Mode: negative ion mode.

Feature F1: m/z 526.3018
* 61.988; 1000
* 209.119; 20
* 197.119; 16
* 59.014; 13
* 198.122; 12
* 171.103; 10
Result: Best ion formula, uncertain: C27H44NO9-. Energy setting: 27.5.

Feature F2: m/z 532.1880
* 61.988; 1000
* 179.035; 48 C9H7O4-
* 59.014; 18
* 71.014; 13
* 89.025; 12
Result: Precursor ion composition C19H34NO16-; no structure assigned. Energy setting: 27.5.

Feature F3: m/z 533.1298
* 533.130; 1000 precursor
* 168.007; 630 C7H4O5-•
* 125.025; 523 C6H5O3-
* 71.014; 505 C3H3O2-
* 59.014; 409 C2H3O2-
* 149.996; 388
* 101.025; 377 C4H5O3-
* 371.280; 254
* 61.988; 253
* 89.025; 239 C3H5O3-
* 124.017; 212 C6H4O3-•
* 85.030; 198 C4H5O2-
* 113.025; 194 C5H5O3-
* 161.046; 167 C6H9O5-
* 121.030; 128 C7H5O2-
* 73.030; 125 C3H5O2-
* 441.300; 105
* 123.009; 101
* 119.035; 89 C4H7O4-
* 83.014; 74 C4H3O2-
* 169.014; 69 C7H5O5-
* 97.030; 53 C5H5O2-
Result: Formula only (level 4): ion C25H25O13-; adduct uncertain. Energy setting: 27.5.

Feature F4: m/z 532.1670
* 532.166; 1000 precursor
* 61.988; 686
* 380.156; 502 C15H26NO10- loss of C7H4O4
* 146.083; 486 C6H12NO3-
* 71.014; 243 C3H3O2-
* 125.025; 101 C6H5O3-
* 169.015; 100 C7H5O5-
* 59.014; 94 C2H3O2-
* 308.134; 67
* 101.025; 63 C4H5O3-
* 460.148; 57 C19H26NO12- loss of C3H4O2
* 89.025; 46 C3H5O3-
* 123.010; 45
* 381.160; 42
* 88.041; 36 C3H6NO2-
* 113.024; 32 C5H5O3-
* 71.050; 31 C4H7O-
* 151.004; 25
* 119.035; 23
* 514.154; 19
* 218.103; 17
* 263.113; 17
Result: Composition C22H30NO14-; not identified further. Energy setting: 27.5.

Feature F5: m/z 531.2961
* 531.295; 1000 precursor
* 71.014; 168 C3H3O2-
* 59.014; 145 C2H3O2-
* 61.988; 131
* 89.025; 131 C3H5O3-
* 487.306; 120 C29H43O6- loss of CO2
* 101.025; 116 C4H5O3-
* 399.239; 114 C21H35O7- loss of C9H8O
* 407.295; 71 C28H39O2- loss of C2H4O6
* 425.306; 71 C28H41O3- loss of C2H2O5
* 161.046; 68 C6H9O5-
* 113.025; 67 C5H5O3-
* 85.029; 61 C4H5O2-
* 131.035; 56 C5H7O4-
* 483.276; 50 C29H39O6- loss of CH4O2
* 149.046; 48 C5H9O5-
* 73.029; 44 C3H5O2-
* 469.295; 41 C29H41O5- loss of CH2O3
* 119.035; 33 C4H7O4-
* 191.057; 28 C7H11O6-
* 99.009; 26 C4H3O3-
* 71.050; 24 C4H7O-
Result: Composition C30H43O8-; not identified further. Energy setting: 27.5.

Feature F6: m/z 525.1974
* 525.197; 1000 precursor
* 108.022; 706 C6H4O2-•
* 152.012; 667 C7H4O4-•
* 109.030; 438 C6H5O2-
* 153.020; 218 C7H5O4-
* 183.139; 114 C11H19O2-
* 61.988; 77
* 507.187; 76 C25H31O11- loss of H2O
* 85.030; 40 C4H5O2-
* 481.207; 38 C24H33O10- loss of CO2
* 123.009; 36
* 95.014; 34 C5H3O2-
* 165.128; 31 C11H17O-
* 71.014; 24
* 171.139; 24
* 315.073; 20
* 59.014; 19
* 81.035; 17
* 110.033; 16
* 151.041; 13
* 101.025; 12
* 163.040; 11
Result: Composition C25H33O12-; not identified further. Energy setting: 27.5.

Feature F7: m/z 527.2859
* 59.014; 1000 C2H3O2-
* 467.265; 309 C25H39O8- loss of C2H4O2
* 168.007; 230 C7H4O5-•
* 161.046; 227 C6H9O5-
* 125.025; 190 C6H5O3-
* 71.014; 169 C3H3O2-
* 61.988; 123
* 149.996; 119
* 101.025; 118 C4H5O3-
* 124.017; 111 C6H4O3-•
* 85.030; 71 C4H5O2-
* 113.025; 71 C5H5O3-
* 138.020; 68
* 73.030; 58 C3H5O2-
* 527.283; 57 precursor
* 169.015; 44 C7H5O5-
* 123.009; 35
* 151.004; 34
* 468.268; 32
* 483.333; 26
* 99.009; 25
* 83.014; 24
Result: Best ion formula, uncertain: C27H43O10-. Energy setting: 27.5.

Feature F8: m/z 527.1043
* 527.104; 1000 precursor
* 375.093; 864 C15H19O11- loss of C7H4O4
* 169.014; 378 C7H5O5-
* 125.025; 350 C6H5O3-
* 59.014; 189 C2H3O2-
* 123.009; 141
* 151.004; 121
* 71.014; 119 C3H3O2-
* 101.025; 116 C4H5O3-
* 89.025; 95 C3H5O3-
* 211.025; 88 C9H7O6-
* 376.097; 87
* 168.007; 76
* 271.047; 63 C11H11O8-
* 107.014; 49
* 61.988; 48
* 139.004; 47
* 113.025; 44 C5H5O3-
* 331.067; 43 C13H15O10- loss of C9H8O5
* 85.030; 42 C4H5O2-
* 140.012; 42
* 119.035; 40 C4H7O4-
Result: C22H23O15-; most likely C22H24O15 as [M-H]-. No structure assigned. Energy setting: 27.5.

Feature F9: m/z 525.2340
* 525.234; 1000 precursor
* 169.014; 162 C7H5O5-
* 123.009; 139
* 125.025; 113 C6H5O3-
* 151.004; 95
* 61.988; 66
* 59.014; 47 C2H3O2-
* 139.004; 40
* 71.014; 38 C3H3O2-
* 168.006; 37 C7H4O5-•
* 140.012; 31 C6H4O4-•
* 107.014; 28
* 101.025; 25 C4H5O3-
* 85.030; 20 C4H5O2-
* 141.019; 19 C6H5O4-
* 111.009; 18 C5H3O3-
* 113.025; 16 C5H5O3-
* 313.109; 16
* 95.014; 15 C5H3O2-
* 89.025; 14 C3H5O3-
* 315.135; 14
* 136.988; 13
Result: Composition C26H37O11-; not identified further. Energy setting: 27.5.

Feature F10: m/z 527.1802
* 527.178; 1000 precursor
* 80.965; 574 HO3S-
* 225.008; 226 C6H9O7S-
* 61.988; 160
* 94.981; 148 CH3O3S-
* 125.025; 118 C6H5O3-
* 164.986; 116 C4H5O5S-
* 71.014; 110 C3H3O2-
* 59.014; 94 C2H3O2-
* 169.014; 93 C7H5O5-
* 123.009; 82
* 152.986; 76 C3H5O5S-
* 79.958; 71
* 101.025; 69 C4H5O3-
* 148.992; 66 C4H5O4S-
* 78.986; 53 CH3O2S-
* 151.004; 53
* 122.976; 52 C2H3O4S-
* 134.976; 52 C3H3O4S-
* 183.139; 50 C11H19O2-
* 85.030; 43 C4H5O2-
* 73.030; 42 C3H5O2-
Result: Composition C21H35O13S-; not identified further. Energy setting: 27.5.

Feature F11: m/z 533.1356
* 191.056; 1000 C7H11O6-
* 87.009; 210 C3H3O3-
* 191.020; 161 C6H7O7-
* 129.020; 140 C5H5O4-
* 85.030; 108 C4H5O2-
* 147.030; 69 C5H7O5-
* 57.035; 65 C3H5O-
* 59.014; 55 C2H3O2-
* 71.014; 51 C3H3O2-
* 192.060; 44
* 101.024; 31
* 111.009; 31
* 89.025; 25
* 93.035; 21
* 99.009; 20
* 249.040; 18
* 300.998; 16
* 67.019; 14
* 127.040; 14
* 83.014; 13
* 75.009; 11
* 341.109; 11
Result: Composition C18H29O18-; not identified further. Energy setting: 27.5.

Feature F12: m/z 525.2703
* 525.270; 1000 precursor
* 197.118; 982 C11H17O3-
* 209.118; 765 C12H17O3-
* 179.108; 303 C11H15O2-
* 315.145; 183 C15H23O7-
* 241.108; 138 C12H17O5-
* 161.097; 103 C11H13O-
* 227.129; 96 C12H19O4-
* 69.035; 94 C4H5O-
* 61.988; 66
* 83.050; 65 C5H7O-
* 125.097; 61 C8H13O-
* 163.113; 59 C11H15O-
* 297.134; 59 C15H21O6-
* 151.113; 58 C10H15O-
* 198.122; 48
* 223.098; 42 C12H15O4-
* 165.129; 38
* 210.121; 36
* 123.082; 31
* 59.014; 30
* 71.050; 28
Result: C27H41O10-; most likely C27H42O10 as [M-H]-. No structure assigned. Energy setting: 27.5.

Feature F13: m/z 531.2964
* 531.296; 1000 precursor
* 469.296; 924 C29H41O5- loss of CH2O3
* 470.300; 148
* 59.014; 94 C2H3O2-
* 407.296; 92 C28H39O2- loss of C2H4O6
* 61.988; 82
* 71.014; 74 C3H3O2-
* 101.025; 58 C4H5O3-
* 393.281; 55 C27H37O2- loss of C3H6O6
* 71.050; 54 C4H7O-
* 399.238; 50 C21H35O7- loss of C9H8O
* 89.025; 47 C3H5O3-
* 443.316; 44 C28H43O4- loss of C2O4
* 439.285; 42 C28H39O4- loss of C2H4O4
* 487.307; 42 C29H43O6- loss of CO2
* 421.274; 37 C28H37O3- loss of C2H6O5
* 113.025; 35
* 85.030; 31
* 437.270; 30
* 425.307; 28
* 391.263; 24
* 161.046; 21
Result: C30H43O8-; most likely C30H44O8 as [M-H]-. No structure assigned. Energy setting: 27.5.

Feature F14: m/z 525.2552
* 59.014; 1000 C2H3O2-
* 89.025; 869 C3H5O3-
* 149.046; 797 C5H9O5-
* 131.035; 563 C5H7O4-
* 71.014; 541 C3H3O2-
* 101.025; 386 C4H5O3-
* 191.056; 355 C7H11O6-
* 113.025; 105 C5H5O3-
* 85.030; 73 C4H5O2-
* 119.035; 58 C4H7O4-
* 73.030; 53 C3H5O2-
* 99.009; 52 C4H3O3-
* 221.067; 35
* 58.006; 31
* 72.993; 30
* 311.098; 28
* 61.988; 27
* 83.014; 27
* 125.025; 27
* 129.020; 27
* 169.014; 22
* 251.077; 22
Result: Composition C23H41O13-; not identified further. Likely class: Fatty Acyls. Energy setting: 27.5.

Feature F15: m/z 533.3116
* 485.291; 1000 C29H41O6- loss of CH4O2
* 533.312; 549 precursor
* 61.988; 260
* 486.294; 173
* 59.014; 160 C2H3O2-
* 471.312; 152 C29H43O5- loss of CH2O3
* 71.014; 90 C3H3O2-
* 453.301; 78 C29H41O4- loss of CH4O4
* 89.024; 59 C3H5O3-
* 101.024; 55 C4H5O3-
* 113.024; 39
* 85.030; 35
* 441.298; 33
* 161.046; 28
* 472.314; 25
* 171.102; 24
* 401.250; 24
* 119.036; 19
* 371.281; 19
* 73.029; 18
* 515.320; 16
* 57.034; 14
Result: Composition C30H45O8-; not identified further. Energy setting: 27.5.

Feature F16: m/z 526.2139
* 61.988; 1000
* 463.219; 518
* 183.139; 378 C11H19O2-
* 464.221; 77
* 59.014; 49 C2H3O2-
* 101.025; 33
* 165.129; 31
* 227.129; 31
* 253.093; 29
* 89.024; 25
* 71.014; 22
* 184.143; 21
* 508.172; 15
* 113.025; 13
* 73.030; 11
* 85.030; 11
* 125.024; 11
Result: Composition C21H36NO14-; not identified further. Energy setting: 27.5.

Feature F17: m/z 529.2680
* 529.268; 1000 precursor
* 151.007; 319 C4H7O4S-
* 71.014; 310 C3H3O2-
* 87.009; 248 C3H3O3-
* 277.129; 201 C12H21O7-
* 59.014; 195 C2H3O2-
* 409.172; 170 C17H29O11- loss of C6H16S
* 347.244; 126 C18H35O6- loss of C5H10O5S
* 132.997; 124 C4H5O3S-
* 101.025; 104 C4H5O3-
* 161.082; 104 C7H13O4-
* 143.072; 86 C7H11O3-
* 437.166; 85
* 363.221; 82 C18H35O5S- loss of C5H10O6
* 161.046; 81 C6H9O5-
* 85.030; 79 C4H5O2-
* 73.030; 68 C3H5O2-
* 113.025; 67 C5H5O3-
* 89.025; 66 C3H5O3-
* 72.993; 64 C2HO3-
* 61.988; 58
* 305.124; 57 C13H21O8-
Result: The ion is best explained as C23H45O11S-. Energy setting: 27.5.

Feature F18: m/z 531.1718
* 531.171; 1000 precursor
* 199.098; 296 C10H15O4-
* 61.988; 224
* 59.014; 216 C2H3O2-
* 271.046; 208 C11H11O8-
* 211.025; 169 C9H7O6-
* 169.014; 162 C7H5O5-
* 125.025; 158 C6H5O3-
* 155.108; 156 C9H15O2-
* 71.014; 137 C3H3O2-
* 89.025; 133 C3H5O3-
* 379.161; 124 C16H27O10- loss of C7H4O4
* 101.025; 80 C4H5O3-
* 137.097; 59 C9H13O-
* 123.009; 54
* 75.009; 51 C2H3O3-
* 168.007; 49 C7H4O5-•
* 113.025; 47 C5H5O3-
* 119.035; 45 C4H7O4-
* 85.030; 28 C4H5O2-
* 151.004; 28
* 121.029; 26 C7H5O2-
Result: Composition C23H31O14-; not identified further. Energy setting: 27.5.

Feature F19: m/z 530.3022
* 255.233; 1000 C16H31O2-
* 480.310; 682
* 78.959; 164
* 61.988; 130
* 530.303; 121 precursor
* 59.014; 108 C2H3O2-
* 481.312; 101
* 256.236; 91
* 224.069; 78
* 280.236; 51
* 113.025; 33
* 152.996; 29
* 279.234; 29
* 168.043; 28
* 75.009; 20
* 71.014; 17
* 242.080; 16
* 85.030; 14
* 99.009; 12
Result: Composition C24H50ClNO7P-; not identified further. Likely class: Glycerophospholipids. Energy setting: 27.5.

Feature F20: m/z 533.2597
* 533.260; 1000 precursor
* 59.014; 939 C2H3O2-
* 227.129; 247 C12H19O4-
* 71.014; 122 C3H3O2-
* 101.025; 102 C4H5O3-
* 489.285; 94
* 515.248; 71
* 85.030; 62 C4H5O2-
* 225.150; 62 C13H21O3-
* 209.118; 57 C12H17O3-
* 113.025; 56 C5H5O3-
* 61.988; 55
* 73.030; 55 C3H5O2-
* 161.046; 49 C6H9O5-
* 263.114; 47 C11H19O7-
* 89.025; 42 C3H5O3-
* 207.139; 32
* 71.050; 30
* 57.034; 23
* 99.046; 20
* 275.165; 20
* 305.124; 19
Result: Composition C25H41O12-; not identified further. Energy setting: 27.5.

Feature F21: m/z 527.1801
* 527.180; 1000 precursor
* 80.965; 500 HO3S-
* 225.007; 194 C6H9O7S-
* 61.988; 146
* 88.988; 145 C2HO4-
* 94.981; 140 CH3O3S-
* 437.108; 132
* 164.987; 111 C4H5O5S-
* 271.046; 107 C11H11O8-
* 79.957; 85
* 71.014; 82 C3H3O2-
* 125.025; 79 C6H5O3-
* 169.015; 76 C7H5O5-
* 211.025; 73 C9H7O6-
* 152.987; 69 C3H5O5S-
* 59.014; 62 C2H3O2-
* 148.992; 57 C4H5O4S-
* 87.009; 50 C3H3O3-
* 122.976; 50 C2H3O4S-
* 78.986; 46 CH3O2S-
* 101.024; 40 C4H5O3-
* 209.118; 40 C12H17O3-
Result: Composition C21H35O13S-; not identified further. Energy setting: 27.5.

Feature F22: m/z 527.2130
* 527.213; 1000 precursor
* 169.014; 191 C7H5O5-
* 125.025; 154 C6H5O3-
* 123.009; 153
* 151.004; 104
* 59.014; 96 C2H3O2-
* 61.988; 87
* 71.014; 55 C3H3O2-
* 139.004; 45
* 107.014; 38
* 101.025; 35 C4H5O3-
* 140.012; 35 C6H4O4-•
* 168.007; 33 C7H4O5-•
* 183.030; 31 C8H7O5-
* 111.009; 26 C5H3O3-
* 95.014; 24 C5H3O2-
* 73.029; 23 C3H5O2-
* 141.020; 23 C6H5O4-
* 85.030; 21 C4H5O2-
* 113.025; 21 C5H5O3-
* 136.988; 19
* 89.025; 18 C3H5O3-
Result: Composition C25H35O12-; not identified further. Energy setting: 27.5.

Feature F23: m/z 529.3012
* 529.301; 1000 precursor
* 279.233; 692 C18H31O2-
* 61.988; 276
* 113.025; 230 C5H5O3-
* 59.014; 204 C2H3O2-
* 75.009; 172 C2H3O3-
* 85.030; 166 C4H5O2-
* 249.062; 164 C9H13O8-
* 71.014; 135 C3H3O2-
* 99.009; 92 C4H3O3-
* 280.236; 79
* 87.009; 61 C3H3O3-
* 72.993; 58 C2HO3-
* 95.014; 48 C5H3O2-
* 175.025; 38 C6H7O6-
* 267.073; 31 C9H15O9-
* 89.025; 30 C3H5O3-
* 57.034; 23
* 115.004; 22
* 117.020; 21
* 511.289; 21
* 103.004; 20
Result: Composition C27H45O10-; not identified further. Likely class: Fatty Acyls. Energy setting: 27.5.

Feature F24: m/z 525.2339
* 525.234; 1000 precursor
* 169.014; 142 C7H5O5-
* 123.009; 117
* 125.025; 105 C6H5O3-
* 151.004; 81
* 211.025; 42 C9H7O6-
* 271.046; 36 C11H11O8-
* 59.014; 35 C2H3O2-
* 139.004; 34
* 168.007; 33 C7H4O5-•
* 140.012; 26 C6H4O4-•
* 107.014; 25
* 71.014; 21 C3H3O2-
* 111.009; 21 C5H3O3-
* 101.025; 13 C4H5O3-
* 95.014; 12 C5H3O2-
* 141.020; 12 C6H5O4-
* 124.018; 11
* 313.056; 11
* 61.988; 9
* 113.024; 9 C5H5O3-
* 136.988; 9
Result: C26H37O11-; most likely C26H38O11 as [M-H]-. No structure assigned. Energy setting: 27.5.

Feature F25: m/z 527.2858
* 527.286; 1000 precursor
* 277.217; 482 C18H29O2-
* 113.025; 308 C5H5O3-
* 85.030; 221 C4H5O2-
* 71.014; 193 C3H3O2-
* 75.009; 162 C2H3O3-
* 59.014; 136 C2H3O2-
* 99.009; 97 C4H3O3-
* 267.072; 63 C9H15O9-
* 87.009; 62 C3H3O3-
* 249.061; 58 C9H13O8-
* 72.993; 56 C2HO3-
* 95.014; 54 C5H3O2-
* 278.220; 50
* 89.024; 45 C3H5O3-
* 175.025; 34 C6H7O6-
* 103.004; 32 C3H3O4-
* 61.988; 25
* 117.019; 25 C4H5O4-
* 509.275; 25 C27H41O9- loss of H2O
* 57.034; 24 C3H5O-
* 205.072; 20 C8H13O6-
Result: C27H43O10-; most likely C27H44O10 as [M-H]-. No structure assigned. Energy setting: 27.5.
Possible structures for C27H44O10 [M-H]- (probability): CCC=CCC=CCC=CCCCCCCCC(=O)OCC(O)COC1OC(C(=O)O)C(O)C(O)C1O (in silico): 0.15; CCC=CCC=CCC=CCCCCCCCC(=O)OCC(CO)OC1OC(C(=O)O)C(O)C(O)C1O (in silico): 0.03; something else: 0.82

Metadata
Source given for the study: Quercus aliena var. acutiserrata
Acquired on: Q Exactive
Dataset: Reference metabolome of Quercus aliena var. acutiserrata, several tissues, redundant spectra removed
